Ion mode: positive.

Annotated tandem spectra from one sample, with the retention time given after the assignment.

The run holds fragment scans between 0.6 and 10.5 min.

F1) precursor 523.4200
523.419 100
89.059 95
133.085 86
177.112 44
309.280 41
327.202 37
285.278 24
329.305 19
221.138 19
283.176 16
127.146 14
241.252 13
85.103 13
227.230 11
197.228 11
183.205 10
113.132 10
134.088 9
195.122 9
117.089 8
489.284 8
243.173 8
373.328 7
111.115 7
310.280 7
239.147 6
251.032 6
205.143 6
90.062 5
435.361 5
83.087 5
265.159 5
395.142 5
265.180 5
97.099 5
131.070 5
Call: C28H59O8+; most likely C28H58O8 as [M+H]+. No structure assigned. Likely class: Organooxygen compounds. (p = 0.92). It comes off at 7.11 min.
Structure candidates for C28H58O8 [M+H]+, most likely first: CCCCCCCCCCCCCCOCCOCCOCCOCCOCCOCCOCCO: 45%; none of these: 55%
Peak formulas, by exact mass: 113.132 C8H17+; 131.070 C6H11O3+; 195.122 C8H19O5+; 205.143 C10H21O4+; 241.252 C16H33O+; 243.173 C17H23O+; 265.180 C16H25O3+; 285.278 C18H37O2+; 327.202 C14H31O8+; 329.305 C20H41O3+; 523.419 C28H59O8+ (precursor)

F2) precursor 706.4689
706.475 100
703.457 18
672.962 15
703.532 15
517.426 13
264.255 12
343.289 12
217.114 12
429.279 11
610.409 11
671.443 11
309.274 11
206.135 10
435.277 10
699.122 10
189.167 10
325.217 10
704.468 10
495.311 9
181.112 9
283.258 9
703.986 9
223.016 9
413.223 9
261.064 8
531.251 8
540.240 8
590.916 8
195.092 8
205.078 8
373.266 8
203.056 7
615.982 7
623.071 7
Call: Formula only (level 4): ion C36H69NO10P+; adduct uncertain. It comes off at 9.70 min.
Peak formulas, by exact mass: 223.016 C10H8O4P+; 325.217 C22H29O2+; 517.426 C33H57O4+; 610.409 C30H61NO9P+ loss of C6H8O

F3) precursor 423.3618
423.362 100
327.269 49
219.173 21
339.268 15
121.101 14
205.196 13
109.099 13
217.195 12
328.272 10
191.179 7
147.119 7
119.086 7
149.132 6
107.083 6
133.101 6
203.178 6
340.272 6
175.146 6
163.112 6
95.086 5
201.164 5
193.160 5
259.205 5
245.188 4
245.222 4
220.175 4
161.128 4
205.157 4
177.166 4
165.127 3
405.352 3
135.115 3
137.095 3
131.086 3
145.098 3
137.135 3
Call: Best ion formula, uncertain: C30H47O+. (p = 0.88). It comes off at 8.21 min.
Peak formulas, by exact mass: 95.086 C7H11+; 119.086 C9H11+; 121.101 C9H13+; 131.086 C10H11+; 133.101 C10H13+; 137.095 C9H13O+; 149.132 C11H17+; 163.112 C11H15O+; 165.127 C11H17O+; 191.179 C14H23+; 201.164 C15H21+; 203.178 C15H23+; 205.196 C15H25+; 217.195 C16H25+; 219.173 C15H23O+; 259.205 C18H27O+; 327.269 C23H35O+ loss of C7H12; 339.268 C24H35O+ loss of C6H12; 405.352 C30H45+ loss of H2O; 423.362 C30H47O+ (precursor)

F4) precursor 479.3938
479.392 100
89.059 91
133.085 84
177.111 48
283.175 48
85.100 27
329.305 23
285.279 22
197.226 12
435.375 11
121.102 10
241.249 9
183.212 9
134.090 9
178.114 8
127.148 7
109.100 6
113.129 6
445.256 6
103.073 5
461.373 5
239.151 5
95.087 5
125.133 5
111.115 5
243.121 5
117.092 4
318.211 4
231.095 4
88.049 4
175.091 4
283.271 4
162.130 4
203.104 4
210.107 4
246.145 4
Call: C26H55O7+; most likely C26H54O7 as [M+H]+. No structure assigned. Likely class: Organooxygen compounds. (p = 0.96). It comes off at 7.14 min.
Structure candidates for C26H54O7 [M+H]+, most likely first: 3,6,9,12,15,18-Hexaoxadotriacontan-1-ol, CCCCCCCCCCCCCCOCCOCCOCCOCCOCCOCCO: 47%; none of these: 53%
Peak formulas, by exact mass: 85.100 C6H13+; 127.148 C9H19+; 197.226 C14H29+; 283.175 C12H27O7+; 285.279 C18H37O2+; 329.305 C20H41O3+; 479.392 C26H55O7+ (precursor)

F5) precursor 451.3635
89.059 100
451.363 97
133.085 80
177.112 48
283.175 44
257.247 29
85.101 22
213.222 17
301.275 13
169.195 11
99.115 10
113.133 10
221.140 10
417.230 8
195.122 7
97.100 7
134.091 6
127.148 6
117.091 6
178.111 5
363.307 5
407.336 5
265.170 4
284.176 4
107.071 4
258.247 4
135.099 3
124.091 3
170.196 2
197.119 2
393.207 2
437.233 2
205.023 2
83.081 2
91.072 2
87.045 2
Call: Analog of Laureth-5 (CCCCCCCCCCCCOCCOCCOCCOCCOCCO); mass difference +44.0262, +C2H4O. That gives C24H50O7 ([M+H]+). Treat the relationship as a lead only. It comes off at 6.46 min.
Peak formulas, by exact mass: 85.101 C6H13+; 97.100 C7H13+; 113.133 C8H17+; 117.091 C6H13O2+; 127.148 C9H19+; 169.195 C12H25+; 195.122 C8H19O5+; 283.175 C12H27O7+; 407.336 C22H47O6+ loss of C2H4O; 451.363 C24H51O7+ (precursor)

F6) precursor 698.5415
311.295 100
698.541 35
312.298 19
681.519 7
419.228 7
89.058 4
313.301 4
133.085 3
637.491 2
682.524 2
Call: Composition C36H76NO11+; not identified further. This ion alone may not settle the call. (p = 0.90). It comes off at 7.92 min.
Peak formulas, by exact mass: 311.295 C20H39O2+; 698.541 C36H76NO11+ (precursor)
